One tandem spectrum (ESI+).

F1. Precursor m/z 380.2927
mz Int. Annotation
380.2927 10000 precursor
363.1781 441
362.2821 1208 C26H36N+ (H2O lost)
345.1684 448
331.1525 195
327.1588 112
317.1725 283
313.1411 116
303.1574 183
299.1625 129
286.2150 6631 C19H28NO+ (C7H10 lost)
285.1473 170
268.2046 137
214.1582 111
173.0801 121
159.1164 122
148.1115 115
147.1035 5742 C10H13N+•
146.0956 1102 C10H12N+
145.1003 128
133.1004 147
132.0802 142
131.0848 121
121.1005 151
119.0847 180
109.1005 118
109.0643 125
107.0849 224
105.0694 174
95.0850 987 C7H11+
93.0694 297 C7H9+
91.0538 160
81.0695 220
79.0539 120
69.0696 112
67.0540 256
Best ion formula, uncertain: C26H38NO+. Observed at 455 s.

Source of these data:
Source given for the study: environmental samples
This injection: material: algae extract 45% in marine DOM; method: laboratory 30; extract: PPL solid-phase extraction
Study: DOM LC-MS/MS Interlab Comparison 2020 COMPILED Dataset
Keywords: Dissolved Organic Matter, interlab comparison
